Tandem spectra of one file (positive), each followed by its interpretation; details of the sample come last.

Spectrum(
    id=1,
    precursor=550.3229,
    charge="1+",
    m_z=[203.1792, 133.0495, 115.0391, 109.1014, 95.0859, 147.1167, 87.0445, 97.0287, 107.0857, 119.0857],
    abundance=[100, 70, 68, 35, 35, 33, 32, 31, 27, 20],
    ion=["C15H23+", "C5H9O4+", "C5H7O3+", "C8H13+", "C7H11+", "C11H15+", "C4H7O2+", "C5H5O2+", "C8H11+", "C9H11+"]
)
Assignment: C26H48NO11+; most likely C26H44O11 as [M+NH4]+. No structure assigned. Class: Prenol lipids. (p = 0.99). tR 5.5 min.

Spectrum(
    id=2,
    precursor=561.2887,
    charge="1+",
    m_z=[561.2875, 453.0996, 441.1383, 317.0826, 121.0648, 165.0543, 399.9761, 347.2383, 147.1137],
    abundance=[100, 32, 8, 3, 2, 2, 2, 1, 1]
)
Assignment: No annotation. tR 5.6 min.

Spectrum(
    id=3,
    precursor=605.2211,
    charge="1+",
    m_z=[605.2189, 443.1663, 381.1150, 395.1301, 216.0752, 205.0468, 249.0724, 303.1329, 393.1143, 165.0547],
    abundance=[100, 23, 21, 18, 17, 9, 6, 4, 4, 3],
    ion=["C28H38NaO13+ precursor", "C22H28NaO8+", "C16H22NaO9+", "C17H24NaO9+", "C11H13NaO3+•", "C9H10NaO4+", "C11H14NaO5+", "", "C17H22NaO9+", "C9H9O3+"]
)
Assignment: C28H38NaO13+; most likely C28H38O13 as [M+Na]+. No structure assigned. Class: Lignan glycosides. (p = 0.98). tR 5.6 min.
Possible structures for C28H38O13 [M+Na]+ (probability): C=CCc1cc(OC)c(OC(CO)C(O)c2cc(OC)c(OC3OC(CO)C(O)C(O)C3O)c(OC)c2)c(OC)c1 (in silico): 0.11; something else: 0.89

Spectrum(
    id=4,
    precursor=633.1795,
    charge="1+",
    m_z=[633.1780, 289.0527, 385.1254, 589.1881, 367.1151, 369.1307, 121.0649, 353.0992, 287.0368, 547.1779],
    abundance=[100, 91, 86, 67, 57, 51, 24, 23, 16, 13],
    ion=["C28H34NaO15+ precursor", "C9H14NaO9+", "C19H22NaO7+", "C27H34NaO13+ loss of CO2", "C19H20NaO6+", "C19H22NaO6+", "C8H9O+", "C18H18NaO6+", "C9H12NaO9+", "C25H32NaO12+ loss of C3H2O3"]
)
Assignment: C28H34NaO15+; most likely C28H34O15 as [M+Na]+. No structure assigned. (p = 0.98). tR 5.6 min.
Possible structures for C28H34O15 [M+Na]+ (probability): CC=C1C(OC2OC(COC(=O)CC(=O)O)C(O)C(O)C2O)OC=C(C(=O)OC)C1CC(=O)OCCc1ccc(O)cc1 (in silico): 0.13; something else: 0.87

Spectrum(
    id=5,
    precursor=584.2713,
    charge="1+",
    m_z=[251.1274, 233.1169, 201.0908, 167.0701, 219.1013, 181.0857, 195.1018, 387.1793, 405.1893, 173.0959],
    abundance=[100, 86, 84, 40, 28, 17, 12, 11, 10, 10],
    ion=["C14H19O4+", "C14H17O3+", "C13H13O2+", "C9H11O3+", "C13H15O3+", "C10H13O3+", "C11H15O3+", "C22H27O6+", "C22H29O7+", "C12H13O+"]
)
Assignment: C28H42NO12+; most likely C28H38O12 as [M+NH4]+. No structure assigned. Class: Lignan glycosides. (p = 0.95). tR 5.6 min.
Possible structures for C28H38O12 [M+NH4]+ (probability): COc1cc(C2OC(c3cc(OC)c(OC4OC(CO)C(O)C(O)C4O)c(OC)c3)C(C)C2C)cc(OC)c1O (in silico): 0.14; something else: 0.86

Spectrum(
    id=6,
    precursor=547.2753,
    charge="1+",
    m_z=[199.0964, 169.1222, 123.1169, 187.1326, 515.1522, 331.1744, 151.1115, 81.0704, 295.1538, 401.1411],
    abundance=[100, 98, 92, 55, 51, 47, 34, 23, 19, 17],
    ion=["C10H15O4+", "C10H17O2+", "C9H15+", "C10H19O3+", "", "C16H27O7+", "C10H15O+", "C6H9+", "C16H23O5+", ""]
)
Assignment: C26H43O12+; most likely C26H42O12 as [M+H]+. No structure assigned. Class: Prenol lipids. (p = 0.93). tR 5.6 min.

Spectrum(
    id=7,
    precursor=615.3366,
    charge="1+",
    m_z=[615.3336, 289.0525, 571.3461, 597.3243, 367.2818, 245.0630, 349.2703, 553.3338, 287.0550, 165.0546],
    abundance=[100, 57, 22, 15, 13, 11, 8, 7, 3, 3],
    ion=["C29H52NaO12+ precursor", "C9H14NaO9+", "C28H52NaO10+ loss of CO2", "C29H50NaO11+ loss of H2O", "C20H40NaO4+", "C8H14NaO7+", "C20H38NaO3+", "C28H50NaO9+ loss of CH2O3", "C15H11O6+", "C9H9O3+"]
)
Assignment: C29H52NaO12+; most likely C29H52O12 as [M+Na]+. No structure assigned. (p = 0.90). tR 5.7 min.

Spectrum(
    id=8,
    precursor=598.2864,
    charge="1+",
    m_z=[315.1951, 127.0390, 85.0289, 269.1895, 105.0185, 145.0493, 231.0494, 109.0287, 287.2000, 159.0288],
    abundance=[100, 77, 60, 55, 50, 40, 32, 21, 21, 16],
    ion=["C20H27O3+", "C6H7O3+", "C4H5O2+", "C19H25O+", "C3H5O4+", "C6H9O4+", "C9H11O7+", "C6H5O2+", "C19H27O2+", "C6H7O5+"]
)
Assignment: C29H44NO12+; most likely C29H40O12 as [M+NH4]+. No structure assigned. Class: Prenol lipids. (p = 0.98). tR 5.7 min.

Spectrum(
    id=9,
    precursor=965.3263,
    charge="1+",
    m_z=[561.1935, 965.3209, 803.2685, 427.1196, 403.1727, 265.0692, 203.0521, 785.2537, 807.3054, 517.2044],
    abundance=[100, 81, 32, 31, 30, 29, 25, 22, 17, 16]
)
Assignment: No annotation. tR 5.8 min.

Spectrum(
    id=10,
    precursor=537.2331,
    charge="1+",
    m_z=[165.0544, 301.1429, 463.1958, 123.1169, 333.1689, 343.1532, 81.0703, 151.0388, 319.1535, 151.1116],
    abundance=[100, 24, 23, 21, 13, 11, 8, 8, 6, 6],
    ion=["C9H9O3+", "C18H21O4+", "C24H31O9+ loss of C3H6O2", "C9H15+", "C19H25O5+", "C20H23O5+", "C6H9+", "C8H7O3+", "C18H23O5+", "C10H15O+"]
)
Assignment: Ion formula C27H37O11+; adduct and structure open. (p = 0.99). tR 5.8 min.

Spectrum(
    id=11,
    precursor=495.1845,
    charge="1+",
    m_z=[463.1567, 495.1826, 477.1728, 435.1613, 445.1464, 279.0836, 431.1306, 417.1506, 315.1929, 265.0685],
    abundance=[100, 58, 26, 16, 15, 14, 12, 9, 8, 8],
    ion=["C21H28NaO10+ loss of CH4O", "C22H32NaO11+ precursor", "C22H30NaO10+ loss of H2O", "C20H28NaO9+ loss of C2H4O2", "", "C12H16NaO6+", "", "C20H26NaO8+ loss of C2H6O3", "C18H28NaO3+", "C11H14NaO6+"]
)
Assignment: C22H32NaO11+; most likely C22H32O11 as [M+Na]+. No structure assigned. (p = 0.96). tR 5.8 min.

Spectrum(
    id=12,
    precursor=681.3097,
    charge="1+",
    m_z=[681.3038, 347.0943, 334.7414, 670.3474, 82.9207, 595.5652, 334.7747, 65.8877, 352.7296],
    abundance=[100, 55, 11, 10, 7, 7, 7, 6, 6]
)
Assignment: No annotation. tR 5.9 min.

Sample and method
Organism: Fraxinus pennsylvanica
Instrument: Orbitrap Fusion
Material: leaf
Setting: botanical garden, adult live plants
Study: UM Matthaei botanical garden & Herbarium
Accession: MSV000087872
